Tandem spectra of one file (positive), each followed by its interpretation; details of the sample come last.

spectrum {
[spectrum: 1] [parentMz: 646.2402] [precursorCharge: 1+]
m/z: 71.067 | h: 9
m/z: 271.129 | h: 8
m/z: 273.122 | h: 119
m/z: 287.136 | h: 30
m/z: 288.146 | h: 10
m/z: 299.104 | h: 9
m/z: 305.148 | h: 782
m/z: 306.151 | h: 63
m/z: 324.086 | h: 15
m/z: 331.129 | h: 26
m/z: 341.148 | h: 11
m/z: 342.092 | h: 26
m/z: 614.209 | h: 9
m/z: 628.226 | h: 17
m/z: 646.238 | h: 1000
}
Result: Not annotated. tR 28.4 min.

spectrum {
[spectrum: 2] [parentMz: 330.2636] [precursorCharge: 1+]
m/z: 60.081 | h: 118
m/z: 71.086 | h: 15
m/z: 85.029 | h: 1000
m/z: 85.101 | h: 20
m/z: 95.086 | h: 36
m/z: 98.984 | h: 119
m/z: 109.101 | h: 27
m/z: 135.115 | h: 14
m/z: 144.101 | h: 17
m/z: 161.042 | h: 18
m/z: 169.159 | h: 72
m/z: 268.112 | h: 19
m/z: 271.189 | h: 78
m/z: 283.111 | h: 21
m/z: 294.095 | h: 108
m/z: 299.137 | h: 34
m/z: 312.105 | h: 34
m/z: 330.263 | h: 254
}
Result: Level 3: CAR 11:0 | C18H35NO4 | [M+H]+. Branching and the place of the chain on the backbone are not determined. tR 28.4 min.
Assigned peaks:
- 60.081 = C3H10N+
- 85.029 = C4H5O2+
- 169.159 = C11H21O+
- 271.189 = C15H27O4+
- 330.263 = C18H36NO4+ (precursor)

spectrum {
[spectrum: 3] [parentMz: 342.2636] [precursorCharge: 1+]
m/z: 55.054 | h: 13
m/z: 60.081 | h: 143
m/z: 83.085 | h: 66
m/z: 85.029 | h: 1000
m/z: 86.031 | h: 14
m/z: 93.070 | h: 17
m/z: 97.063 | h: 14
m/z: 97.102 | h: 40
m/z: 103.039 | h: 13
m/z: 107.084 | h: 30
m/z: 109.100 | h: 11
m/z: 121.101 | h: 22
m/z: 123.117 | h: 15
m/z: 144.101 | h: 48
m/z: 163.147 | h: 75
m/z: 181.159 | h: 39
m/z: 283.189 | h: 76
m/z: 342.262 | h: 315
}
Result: CAR 12:1, C19H35NO4, [M+H]+; acylcarnitine by its class-specific fragments. tR 28.6 min.
Assigned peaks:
- 60.081 = C3H10N+
- 83.085 = C6H11+
- 85.029 = C4H5O2+
- 144.101 = C7H14NO2+
- 163.147 = C12H19+
- 283.189 = C16H27O4+
- 342.262 = C19H36NO4+ (precursor)

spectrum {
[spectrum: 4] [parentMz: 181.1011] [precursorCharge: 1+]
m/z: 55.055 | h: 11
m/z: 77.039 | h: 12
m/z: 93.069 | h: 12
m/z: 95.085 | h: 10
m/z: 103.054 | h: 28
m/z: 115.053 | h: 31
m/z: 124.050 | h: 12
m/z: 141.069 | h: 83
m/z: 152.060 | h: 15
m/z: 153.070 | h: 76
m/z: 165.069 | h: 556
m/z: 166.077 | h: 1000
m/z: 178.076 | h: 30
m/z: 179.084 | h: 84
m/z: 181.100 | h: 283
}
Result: Ion formula C14H13+; adduct and structure open. Confidence 1.00. tR 28.6 min.
Assigned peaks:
- 141.069 = C11H9+
- 153.070 = C12H9+
- 165.069 = C13H9+
- 166.077 = C13H10+•
- 181.100 = C14H13+ (precursor)

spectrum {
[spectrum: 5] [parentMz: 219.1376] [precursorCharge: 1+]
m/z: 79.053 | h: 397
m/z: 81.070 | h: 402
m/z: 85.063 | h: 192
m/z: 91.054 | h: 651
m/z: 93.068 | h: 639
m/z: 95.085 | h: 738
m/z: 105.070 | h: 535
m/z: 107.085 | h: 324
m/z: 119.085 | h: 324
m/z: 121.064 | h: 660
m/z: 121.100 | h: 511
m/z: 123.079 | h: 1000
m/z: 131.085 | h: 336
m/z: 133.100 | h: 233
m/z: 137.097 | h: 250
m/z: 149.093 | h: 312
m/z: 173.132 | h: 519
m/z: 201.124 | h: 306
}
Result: Ion formula C14H19O2+; adduct and structure open. Confidence 1.00. tR 28.8 min.
Assigned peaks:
- 79.053 = C6H7+
- 81.070 = C6H9+
- 91.054 = C7H7+
- 95.085 = C7H11+
- 105.070 = C8H9+
- 107.085 = C8H11+
- 119.085 = C9H11+
- 121.064 = C8H9O+
- 121.100 = C9H13+
- 123.079 = C8H11O+
- 131.085 = C10H11+
- 133.100 = C10H13+
- 173.132 = C13H17+

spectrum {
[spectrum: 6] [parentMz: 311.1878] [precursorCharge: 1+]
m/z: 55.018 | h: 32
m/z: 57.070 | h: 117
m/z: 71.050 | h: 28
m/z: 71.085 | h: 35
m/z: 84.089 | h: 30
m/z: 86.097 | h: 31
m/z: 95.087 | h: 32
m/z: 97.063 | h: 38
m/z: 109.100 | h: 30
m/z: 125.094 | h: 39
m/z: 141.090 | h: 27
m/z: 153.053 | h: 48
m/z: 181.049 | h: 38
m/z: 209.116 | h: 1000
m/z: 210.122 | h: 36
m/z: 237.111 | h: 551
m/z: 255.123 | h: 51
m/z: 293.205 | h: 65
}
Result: No confident match or formula. tR 29.0 min.

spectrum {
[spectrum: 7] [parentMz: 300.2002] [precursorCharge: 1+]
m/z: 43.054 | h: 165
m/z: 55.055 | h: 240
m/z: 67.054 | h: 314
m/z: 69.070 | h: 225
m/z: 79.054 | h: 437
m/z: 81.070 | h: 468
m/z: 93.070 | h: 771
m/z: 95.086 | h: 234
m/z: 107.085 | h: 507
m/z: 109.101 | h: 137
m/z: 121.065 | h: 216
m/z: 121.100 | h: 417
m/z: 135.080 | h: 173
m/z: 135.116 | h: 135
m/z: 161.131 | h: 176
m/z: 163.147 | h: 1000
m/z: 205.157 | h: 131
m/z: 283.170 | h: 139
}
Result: Ion formula C16H30NO2S+; adduct and structure open. Confidence 0.93. tR 29.4 min.
Assigned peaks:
- 43.054 = C3H7+
- 55.055 = C4H7+
- 67.054 = C5H7+
- 69.070 = C5H9+
- 79.054 = C6H7+
- 81.070 = C6H9+
- 93.070 = C7H9+
- 95.086 = C7H11+
- 107.085 = C8H11+
- 109.101 = C8H13+
- 121.065 = C8H9O+
- 121.100 = C9H13+
- 135.080 = C9H11O+
- 135.116 = C10H15+
- 161.131 = C12H17+
- 163.147 = C12H19+

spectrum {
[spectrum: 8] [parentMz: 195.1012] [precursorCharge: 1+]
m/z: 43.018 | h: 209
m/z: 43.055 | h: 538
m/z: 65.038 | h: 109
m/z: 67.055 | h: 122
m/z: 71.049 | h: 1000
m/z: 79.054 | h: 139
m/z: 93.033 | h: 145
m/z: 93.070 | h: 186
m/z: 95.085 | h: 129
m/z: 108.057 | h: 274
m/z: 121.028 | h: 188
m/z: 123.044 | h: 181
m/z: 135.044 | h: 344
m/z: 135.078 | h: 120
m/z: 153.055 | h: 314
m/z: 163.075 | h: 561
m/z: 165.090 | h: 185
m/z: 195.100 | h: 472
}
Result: Ion formula C11H15O3+; adduct and structure open. Confidence 0.99. tR 29.4 min.
Assigned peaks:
- 43.018 = C2H3O+
- 43.055 = C3H7+
- 65.038 = C5H5+
- 67.055 = C5H7+
- 71.049 = C4H7O+
- 79.054 = C6H7+
- 93.033 = C6H5O+
- 93.070 = C7H9+
- 95.085 = C7H11+
- 108.057 = C7H8O+•
- 121.028 = C7H5O2+
- 123.044 = C7H7O2+
- 135.044 = C8H7O2+
- 153.055 = C8H9O3+
- 163.075 = C10H11O2+
- 165.090 = C10H13O2+
- 195.100 = C11H15O3+ (precursor)

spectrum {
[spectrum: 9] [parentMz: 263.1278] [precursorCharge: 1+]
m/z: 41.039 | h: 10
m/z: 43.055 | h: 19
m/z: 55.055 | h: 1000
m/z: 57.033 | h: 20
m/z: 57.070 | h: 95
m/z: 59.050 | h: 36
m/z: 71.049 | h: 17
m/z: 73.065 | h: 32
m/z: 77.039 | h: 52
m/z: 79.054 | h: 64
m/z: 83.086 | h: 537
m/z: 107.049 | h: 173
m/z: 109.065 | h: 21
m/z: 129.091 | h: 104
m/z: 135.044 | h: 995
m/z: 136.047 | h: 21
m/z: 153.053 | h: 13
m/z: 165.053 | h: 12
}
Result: Ion formula C15H19O4+; adduct and structure open. Confidence 1.00. tR 29.5 min.
Assigned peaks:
- 55.055 = C4H7+
- 57.070 = C4H9+
- 77.039 = C6H5+
- 79.054 = C6H7+
- 83.086 = C6H11+
- 107.049 = C7H7O+
- 129.091 = C7H13O2+
- 135.044 = C8H7O2+

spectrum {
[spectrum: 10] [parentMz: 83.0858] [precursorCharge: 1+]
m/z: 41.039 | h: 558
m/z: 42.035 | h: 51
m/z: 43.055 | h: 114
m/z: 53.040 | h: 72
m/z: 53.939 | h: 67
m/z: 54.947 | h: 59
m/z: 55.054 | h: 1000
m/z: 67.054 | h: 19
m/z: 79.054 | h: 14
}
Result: Ion formula C6H11+; adduct and structure open. Confidence 0.94. tR 29.5 min.
Assigned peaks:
- 41.039 = C3H5+
- 43.055 = C3H7+
- 55.054 = C4H7+

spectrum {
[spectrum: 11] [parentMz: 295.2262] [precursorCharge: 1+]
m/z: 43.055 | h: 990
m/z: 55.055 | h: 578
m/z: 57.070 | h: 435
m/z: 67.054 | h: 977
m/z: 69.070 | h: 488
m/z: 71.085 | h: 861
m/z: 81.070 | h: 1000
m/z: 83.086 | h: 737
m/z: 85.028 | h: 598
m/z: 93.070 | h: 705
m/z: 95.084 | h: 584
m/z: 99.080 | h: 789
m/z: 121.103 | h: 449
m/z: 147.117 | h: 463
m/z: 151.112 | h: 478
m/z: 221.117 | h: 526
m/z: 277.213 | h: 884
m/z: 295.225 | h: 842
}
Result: Ion formula C18H31O3+; adduct and structure open. Confidence 1.00. tR 29.5 min.
Assigned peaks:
- 43.055 = C3H7+
- 55.055 = C4H7+
- 57.070 = C4H9+
- 67.054 = C5H7+
- 69.070 = C5H9+
- 71.085 = C5H11+
- 81.070 = C6H9+
- 83.086 = C6H11+
- 85.028 = C4H5O2+
- 93.070 = C7H9+
- 99.080 = C6H11O+
- 147.117 = C11H15+
- 151.112 = C10H15O+
- 295.225 = C18H31O3+ (precursor)

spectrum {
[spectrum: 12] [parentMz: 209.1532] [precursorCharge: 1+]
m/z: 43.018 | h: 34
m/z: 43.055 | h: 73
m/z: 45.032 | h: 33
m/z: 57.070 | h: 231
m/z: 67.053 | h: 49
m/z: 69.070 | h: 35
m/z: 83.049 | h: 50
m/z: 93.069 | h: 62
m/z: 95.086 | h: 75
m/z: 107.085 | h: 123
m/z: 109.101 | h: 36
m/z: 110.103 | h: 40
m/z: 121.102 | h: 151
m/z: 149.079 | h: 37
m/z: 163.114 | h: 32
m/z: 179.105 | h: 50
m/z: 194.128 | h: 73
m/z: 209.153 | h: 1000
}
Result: Ion formula C13H21O2+; adduct and structure open. Confidence 0.99. tR 29.9 min.
Candidates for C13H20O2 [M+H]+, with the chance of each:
- CC(=O)C=CC12OC1(C)CCCC2(C)C, p=0.30
- Carvyl propionate, C=C(C)C1CC=C(C)C(OC(=O)CC)C1, p=0.03
- something else, p=0.67
Assigned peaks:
- 43.018 = C2H3O+
- 43.055 = C3H7+
- 57.070 = C4H9+
- 69.070 = C5H9+
- 83.049 = C5H7O+
- 93.069 = C7H9+
- 95.086 = C7H11+
- 107.085 = C8H11+
- 109.101 = C8H13+
- 121.102 = C9H13+
- 209.153 = C13H21O2+ (precursor)

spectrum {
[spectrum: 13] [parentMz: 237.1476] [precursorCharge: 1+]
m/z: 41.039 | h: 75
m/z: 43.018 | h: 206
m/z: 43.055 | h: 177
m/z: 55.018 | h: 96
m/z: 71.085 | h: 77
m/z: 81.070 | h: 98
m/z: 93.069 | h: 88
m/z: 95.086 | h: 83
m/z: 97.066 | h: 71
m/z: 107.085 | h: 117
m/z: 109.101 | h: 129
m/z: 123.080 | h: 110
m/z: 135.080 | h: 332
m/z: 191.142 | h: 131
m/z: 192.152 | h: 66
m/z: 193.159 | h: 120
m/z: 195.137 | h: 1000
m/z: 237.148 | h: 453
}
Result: Ion formula C14H21O3+; adduct and structure open. Confidence 1.00. tR 29.9 min.
Candidates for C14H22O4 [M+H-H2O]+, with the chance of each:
- CCCCCc1oc(C(O)CC(=O)O)c(C)c1C (in silico), p=0.13
- CCCCCc1oc(CCC(=O)O)c(CO)c1C (in silico), p=0.03
- something else, p=0.84
Assigned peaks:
- 41.039 = C3H5+
- 43.018 = C2H3O+
- 43.055 = C3H7+
- 55.018 = C3H3O+
- 71.085 = C5H11+
- 81.070 = C6H9+
- 93.069 = C7H9+
- 95.086 = C7H11+
- 107.085 = C8H11+
- 109.101 = C8H13+
- 123.080 = C8H11O+
- 135.080 = C9H11O+
- 193.159 = C13H21O+
- 195.137 = C12H19O2+
- 237.148 = C14H21O3+ (precursor)

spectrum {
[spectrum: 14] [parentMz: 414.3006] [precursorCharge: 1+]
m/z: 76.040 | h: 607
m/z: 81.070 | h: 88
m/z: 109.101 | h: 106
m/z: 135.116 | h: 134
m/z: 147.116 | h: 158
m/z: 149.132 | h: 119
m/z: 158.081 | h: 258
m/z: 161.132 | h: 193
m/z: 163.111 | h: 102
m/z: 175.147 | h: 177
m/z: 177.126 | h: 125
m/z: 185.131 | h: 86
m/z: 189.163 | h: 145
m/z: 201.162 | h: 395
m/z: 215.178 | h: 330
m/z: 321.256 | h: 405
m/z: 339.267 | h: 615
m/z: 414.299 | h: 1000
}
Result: Ion formula C26H40NO3+; adduct and structure open. Likely class: Steroids and steroid derivatives. Confidence 1.00. tR 30.0 min.
Assigned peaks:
- 76.040 = C2H6NO2+
- 81.070 = C6H9+
- 109.101 = C8H13+
- 135.116 = C10H15+
- 147.116 = C11H15+
- 149.132 = C11H17+
- 158.081 = C7H12NO3+
- 161.132 = C12H17+
- 163.111 = C11H15O+
- 175.147 = C13H19+
- 177.126 = C12H17O+
- 189.163 = C14H21+
- 215.178 = C16H23+
- 321.256 = C24H33+
- 339.267 = C24H35O+
- 414.299 = C26H40NO3+ (precursor)

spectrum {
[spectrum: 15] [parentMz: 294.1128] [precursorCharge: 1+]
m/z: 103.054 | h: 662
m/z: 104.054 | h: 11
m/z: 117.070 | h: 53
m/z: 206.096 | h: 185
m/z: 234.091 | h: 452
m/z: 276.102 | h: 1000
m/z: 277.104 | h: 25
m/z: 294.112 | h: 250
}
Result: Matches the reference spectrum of oxaprozin. Formula C18H15NO3, ion [M+H]+, structure O=C(O)CCc1nc(-c2ccccc2)c(-c2ccccc2)o1. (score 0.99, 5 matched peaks). tR 30.2 min.
Assigned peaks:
- 103.054 = C8H7+
- 117.070 = C9H9+
- 206.096 = C15H12N+
- 234.091 = C16H12NO+ from *Cc1nc(-c2ccccc2)c(-c2ccccc2)o1
- 276.102 = C18H14NO2+
- 294.112 = C18H16NO3+ (precursor)

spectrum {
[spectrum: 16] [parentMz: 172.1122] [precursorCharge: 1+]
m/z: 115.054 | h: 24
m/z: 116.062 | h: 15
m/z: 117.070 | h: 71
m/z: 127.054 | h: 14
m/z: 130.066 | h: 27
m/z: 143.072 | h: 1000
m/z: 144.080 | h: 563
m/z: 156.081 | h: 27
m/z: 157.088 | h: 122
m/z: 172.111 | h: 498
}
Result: Likely formula C12H13N ([M+H]+, ion C12H14N+). Confidence 0.95. tR 30.2 min.
Candidates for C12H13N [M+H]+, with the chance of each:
- CCc1c[nH]cc1-c1ccccc1 (in silico), p=0.15
- N-ethylnaphthalen-1-amine, CCNc1cccc2ccccc12, p=0.14
- N-ethylnaphthalen-2-amine, CCNc1ccc2ccccc2c1, p=0.09
- something else, p=0.62
Assigned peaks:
- 117.070 = C9H9+
- 143.072 = C10H9N+•
- 144.080 = C10H10N+
- 157.088 = C11H11N+•
- 172.111 = C12H14N+ (precursor)

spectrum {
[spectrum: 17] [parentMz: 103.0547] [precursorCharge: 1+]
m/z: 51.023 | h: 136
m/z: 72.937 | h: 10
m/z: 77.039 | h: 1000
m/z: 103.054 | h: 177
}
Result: Ion formula C8H7+; adduct and structure open. Confidence 0.99. tR 30.3 min.
Assigned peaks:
- 51.023 = C4H3+
- 77.039 = C6H5+
- 103.054 = C8H7+ (precursor)

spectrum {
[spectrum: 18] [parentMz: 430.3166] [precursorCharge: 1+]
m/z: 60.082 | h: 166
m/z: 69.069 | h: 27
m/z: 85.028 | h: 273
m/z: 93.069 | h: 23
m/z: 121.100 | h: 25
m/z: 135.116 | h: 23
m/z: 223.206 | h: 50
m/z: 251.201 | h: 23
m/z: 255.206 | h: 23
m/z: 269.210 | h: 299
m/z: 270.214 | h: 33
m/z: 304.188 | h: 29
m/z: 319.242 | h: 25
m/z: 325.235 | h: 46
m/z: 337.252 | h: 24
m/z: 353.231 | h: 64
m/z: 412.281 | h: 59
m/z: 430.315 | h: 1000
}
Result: Lipid: CAR 16:1;O2 (C23H43NO6, [M+H]+). tR 30.3 min.
Assigned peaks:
- 69.069 = C5H9+
- 85.028 = C4H5O2+
- 93.069 = C7H9+
- 121.100 = C9H13+
- 135.116 = C10H15+
- 223.206 = C15H27O+
- 251.201 = C16H27O2+
- 269.210 = C16H29O3+
- 325.235 = C19H33O4+
- 353.231 = C20H33O5+
- 412.281 = C23H40O6+•
- 430.315 = C23H44NO6+ (precursor)

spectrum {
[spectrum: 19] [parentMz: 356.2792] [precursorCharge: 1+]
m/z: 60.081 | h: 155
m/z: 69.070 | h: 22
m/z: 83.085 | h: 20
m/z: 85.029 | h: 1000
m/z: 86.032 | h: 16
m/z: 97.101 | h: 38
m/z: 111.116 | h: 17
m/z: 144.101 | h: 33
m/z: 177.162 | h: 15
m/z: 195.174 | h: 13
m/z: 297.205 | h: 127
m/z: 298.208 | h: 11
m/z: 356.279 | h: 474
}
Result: [M+H]+ of CAR 13:1, C20H37NO4 (rule-based lipid annotation). tR 30.4 min.
Assigned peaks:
- 60.081 = C3H10N+
- 85.029 = C4H5O2+
- 297.205 = C17H29O4+
- 356.279 = C20H38NO4+ (precursor)

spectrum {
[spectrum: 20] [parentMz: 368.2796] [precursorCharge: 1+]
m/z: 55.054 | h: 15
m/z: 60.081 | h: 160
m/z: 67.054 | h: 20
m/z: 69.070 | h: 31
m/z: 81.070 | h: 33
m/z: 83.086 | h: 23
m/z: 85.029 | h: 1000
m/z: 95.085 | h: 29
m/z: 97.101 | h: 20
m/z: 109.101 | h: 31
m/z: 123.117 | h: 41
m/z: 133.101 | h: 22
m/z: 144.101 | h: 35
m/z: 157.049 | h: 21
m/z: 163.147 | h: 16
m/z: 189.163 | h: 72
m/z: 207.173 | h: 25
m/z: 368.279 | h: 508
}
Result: CAR 14:2, C21H37NO4, [M+H]+; acylcarnitine by its class-specific fragments. tR 30.4 min.
Assigned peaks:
- 60.081 = C3H10N+
- 85.029 = C4H5O2+
- 123.117 = C9H15+
- 189.163 = C14H21+
- 368.279 = C21H38NO4+ (precursor)

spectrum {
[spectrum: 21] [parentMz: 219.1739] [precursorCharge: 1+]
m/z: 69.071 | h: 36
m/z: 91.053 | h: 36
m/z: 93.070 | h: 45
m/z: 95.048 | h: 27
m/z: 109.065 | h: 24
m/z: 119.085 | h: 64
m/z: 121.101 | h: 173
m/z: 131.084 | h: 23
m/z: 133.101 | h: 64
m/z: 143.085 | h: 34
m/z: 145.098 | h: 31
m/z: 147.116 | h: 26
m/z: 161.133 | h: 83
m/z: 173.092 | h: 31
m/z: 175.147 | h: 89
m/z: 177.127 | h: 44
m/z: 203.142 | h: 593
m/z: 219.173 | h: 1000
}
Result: Ion formula C15H23O+; adduct and structure open. Likely class: Benzene and substituted derivatives. Confidence 1.00. tR 30.4 min.
Assigned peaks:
- 69.071 = C5H9+
- 91.053 = C7H7+
- 93.070 = C7H9+
- 109.065 = C7H9O+
- 119.085 = C9H11+
- 121.101 = C9H13+
- 133.101 = C10H13+
- 147.116 = C11H15+
- 161.133 = C12H17+
- 175.147 = C13H19+
- 177.127 = C12H17O+
- 203.142 = C14H19O+
- 219.173 = C15H23O+ (precursor)

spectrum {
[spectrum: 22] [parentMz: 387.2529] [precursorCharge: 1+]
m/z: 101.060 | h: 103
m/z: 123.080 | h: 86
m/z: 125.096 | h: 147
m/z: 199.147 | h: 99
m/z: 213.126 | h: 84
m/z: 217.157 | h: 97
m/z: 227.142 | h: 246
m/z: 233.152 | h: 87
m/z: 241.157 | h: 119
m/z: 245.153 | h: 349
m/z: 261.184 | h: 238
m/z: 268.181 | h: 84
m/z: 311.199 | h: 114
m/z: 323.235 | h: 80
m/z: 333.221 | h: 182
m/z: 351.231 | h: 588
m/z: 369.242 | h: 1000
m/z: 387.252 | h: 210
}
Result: Ion formula C24H35O4+; adduct and structure open. Likely class: Steroids and steroid derivatives. Confidence 1.00. tR 30.5 min.
Assigned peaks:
- 101.060 = C5H9O2+
- 123.080 = C8H11O+
- 125.096 = C8H13O+
- 199.147 = C15H19+
- 217.157 = C15H21O+
- 227.142 = C16H19O+
- 233.152 = C15H21O2+
- 241.157 = C17H21O+
- 245.153 = C16H21O2+
- 261.184 = C17H25O2+
- 311.199 = C21H27O2+
- 323.235 = C23H31O+
- 333.221 = C24H29O+
- 351.231 = C24H31O2+
- 369.242 = C24H33O3+
- 387.252 = C24H35O4+ (precursor)

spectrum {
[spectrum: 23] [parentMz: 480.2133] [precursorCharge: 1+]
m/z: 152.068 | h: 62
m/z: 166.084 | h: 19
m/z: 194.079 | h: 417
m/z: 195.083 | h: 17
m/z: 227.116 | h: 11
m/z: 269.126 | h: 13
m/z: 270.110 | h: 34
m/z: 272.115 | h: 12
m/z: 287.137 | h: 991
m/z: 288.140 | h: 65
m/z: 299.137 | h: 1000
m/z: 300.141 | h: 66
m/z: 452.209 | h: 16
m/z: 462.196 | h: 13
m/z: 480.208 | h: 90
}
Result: Likely formula C26H29N3O6 ([M+H]+, ion C26H30N3O6+). Confidence 0.95. tR 30.8 min.
Candidates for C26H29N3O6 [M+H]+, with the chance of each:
- C=CC1=C(C)C(=Cc2[nH]c(Cc3[nH]c(C=O)c(C)c3CCC(=O)O)c(CCC(=O)O)c2C)NC1=O, p=0.19
- C=CC1=C(C)C(=O)NC1=Cc1[nH]c(Cc2[nH]c(C=O)c(C)c2CCC(=O)O)c(CCC(=O)O)c1C, p=0.18
- something else, p=0.63
Assigned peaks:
- 287.137 = C13H21NO6+•
- 299.137 = C17H19N2O3+
- 480.208 = C26H30N3O6+ (precursor)

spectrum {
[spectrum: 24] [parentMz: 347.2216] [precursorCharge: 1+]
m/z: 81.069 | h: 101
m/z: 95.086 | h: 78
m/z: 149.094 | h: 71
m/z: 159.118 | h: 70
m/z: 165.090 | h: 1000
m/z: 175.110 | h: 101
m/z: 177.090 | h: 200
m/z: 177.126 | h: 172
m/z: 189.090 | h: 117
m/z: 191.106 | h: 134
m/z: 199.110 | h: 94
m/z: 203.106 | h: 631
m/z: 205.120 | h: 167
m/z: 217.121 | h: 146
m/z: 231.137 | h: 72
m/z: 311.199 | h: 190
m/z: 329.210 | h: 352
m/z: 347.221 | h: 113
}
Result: Ion formula C21H31O4+; adduct and structure open. Confidence 1.00. tR 30.8 min.
Assigned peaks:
- 81.069 = C6H9+
- 95.086 = C7H11+
- 165.090 = C10H13O2+
- 177.090 = C11H13O2+
- 177.126 = C12H17O+
- 189.090 = C12H13O2+
- 191.106 = C12H15O2+
- 203.106 = C13H15O2+
- 217.121 = C14H17O2+
- 231.137 = C15H19O2+
- 311.199 = C21H27O2+
- 329.210 = C21H29O3+
- 347.221 = C21H31O4+ (precursor)

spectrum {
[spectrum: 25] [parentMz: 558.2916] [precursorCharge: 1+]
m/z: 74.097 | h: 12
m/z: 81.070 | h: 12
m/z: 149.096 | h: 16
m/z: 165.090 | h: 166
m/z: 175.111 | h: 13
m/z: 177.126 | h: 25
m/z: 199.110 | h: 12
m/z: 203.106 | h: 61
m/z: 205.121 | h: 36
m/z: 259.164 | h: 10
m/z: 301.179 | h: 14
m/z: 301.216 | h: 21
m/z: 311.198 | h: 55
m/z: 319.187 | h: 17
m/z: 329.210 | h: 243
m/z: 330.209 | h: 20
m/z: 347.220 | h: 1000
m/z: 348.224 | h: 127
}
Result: Likely formula C27H40O11 ([M+NH4]+, ion C27H44NO11+). Confidence 0.94. tR 30.9 min.
Assigned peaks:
- 165.090 = C10H13O2+
- 203.106 = C13H15O2+
- 329.210 = C21H29O3+
- 347.220 = C21H31O4+

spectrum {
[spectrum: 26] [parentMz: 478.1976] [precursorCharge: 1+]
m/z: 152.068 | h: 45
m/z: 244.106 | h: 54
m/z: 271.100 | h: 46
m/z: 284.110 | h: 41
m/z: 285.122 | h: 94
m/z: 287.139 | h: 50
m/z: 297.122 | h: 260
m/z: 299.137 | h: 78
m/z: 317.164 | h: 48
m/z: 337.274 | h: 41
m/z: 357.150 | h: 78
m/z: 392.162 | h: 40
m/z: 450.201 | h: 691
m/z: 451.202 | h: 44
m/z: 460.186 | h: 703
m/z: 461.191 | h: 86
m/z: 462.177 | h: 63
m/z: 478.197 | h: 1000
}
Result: Ion formula C26H28N3O6+; adduct and structure open. Confidence 1.00. tR 30.9 min.
Candidates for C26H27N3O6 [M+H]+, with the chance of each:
- C=CC1=C(C)C(=O)N=C1C=c1[nH]c(=Cc2[nH]c(C=O)c(C)c2CCC(=O)O)c(CCC(=O)O)c1C (in silico), p=0.06
- C=CC1=C(C)C(C=c2[nH]c(=Cc3[nH]c(C=O)c(C)c3CCC(=O)O)c(CCC(=O)O)c2C)=NC1=O (in silico), p=0.06
- something else, p=0.88
Assigned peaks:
- 244.106 = C13H14N3O2+
- 285.122 = C16H17N2O3+
- 287.139 = C16H19N2O3+
- 297.122 = C17H17N2O3+
- 299.137 = C14H21NO6+•
- 317.164 = C21H21N2O+
- 357.150 = C24H21O3+
- 450.201 = C25H28N3O5+
- 460.186 = C26H26N3O5+
- 478.197 = C26H28N3O6+ (precursor)

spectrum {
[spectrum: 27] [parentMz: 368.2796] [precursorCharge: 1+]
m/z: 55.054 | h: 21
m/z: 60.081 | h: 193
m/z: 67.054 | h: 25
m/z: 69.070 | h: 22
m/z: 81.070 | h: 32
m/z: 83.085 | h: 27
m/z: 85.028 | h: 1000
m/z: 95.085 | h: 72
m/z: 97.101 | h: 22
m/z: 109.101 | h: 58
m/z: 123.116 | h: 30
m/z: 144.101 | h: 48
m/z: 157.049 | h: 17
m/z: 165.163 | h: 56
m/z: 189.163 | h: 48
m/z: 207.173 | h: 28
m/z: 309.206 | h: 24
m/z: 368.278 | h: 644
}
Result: acylcarnitine; CAR 14:2; C21H37NO4; [M+H]+. tR 30.9 min.
Assigned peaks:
- 60.081 = C3H10N+
- 85.028 = C4H5O2+
- 95.085 = C7H11+
- 109.101 = C8H13+
- 144.101 = C7H14NO2+
- 165.163 = C12H21+
- 189.163 = C14H21+
- 368.278 = C21H38NO4+ (precursor)

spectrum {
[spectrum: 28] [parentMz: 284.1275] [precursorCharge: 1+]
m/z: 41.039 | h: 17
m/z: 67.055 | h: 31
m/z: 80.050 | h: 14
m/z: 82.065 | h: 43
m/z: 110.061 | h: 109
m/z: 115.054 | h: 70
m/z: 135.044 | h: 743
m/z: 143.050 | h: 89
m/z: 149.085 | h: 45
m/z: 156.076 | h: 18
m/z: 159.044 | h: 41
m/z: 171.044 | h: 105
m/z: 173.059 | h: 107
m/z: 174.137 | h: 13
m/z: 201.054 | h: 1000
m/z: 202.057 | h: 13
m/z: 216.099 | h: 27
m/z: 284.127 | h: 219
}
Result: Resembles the [M+H]+ spectrum of Piperine (O=C(C=CC=Cc1ccc2c(c1)OCO2)N1CCCCC1, m/z 286.1438); the precursor differs by -H2. Formula C17H17NO3, [M+H]+. Reads as two fewer hydrogens (one more ring or double bond). The formula is firmer than the structure. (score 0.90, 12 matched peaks). tR 31.0 min.
Assigned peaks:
- 41.039 = C3H5+
- 82.065 = C5H8N+
- 115.054 = C9H7+
- 135.044 = C8H7O2+
- 143.050 = C10H7O+
- 159.044 = C10H7O2+
- 171.044 = C11H7O2+
- 173.059 = C11H9O2+
- 201.054 = C12H9O3+
- 284.127 = C17H18NO3+ (precursor)

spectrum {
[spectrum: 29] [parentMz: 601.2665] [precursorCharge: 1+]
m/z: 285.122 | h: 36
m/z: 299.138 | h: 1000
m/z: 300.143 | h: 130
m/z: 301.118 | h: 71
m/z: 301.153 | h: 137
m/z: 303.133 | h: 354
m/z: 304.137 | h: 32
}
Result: Ion formula C33H37N4O7+; adduct and structure open. Likely class: Tetrapyrroles and derivatives. Confidence 0.95. tR 31.0 min.
Assigned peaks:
- 299.138 = C17H19N2O3+
- 301.118 = C16H17N2O4+
- 301.153 = C17H21N2O3+
- 303.133 = C16H19N2O4+

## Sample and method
Source: Homo sapiens
Acquired on: 6545 Q-TOF LC/MS
Study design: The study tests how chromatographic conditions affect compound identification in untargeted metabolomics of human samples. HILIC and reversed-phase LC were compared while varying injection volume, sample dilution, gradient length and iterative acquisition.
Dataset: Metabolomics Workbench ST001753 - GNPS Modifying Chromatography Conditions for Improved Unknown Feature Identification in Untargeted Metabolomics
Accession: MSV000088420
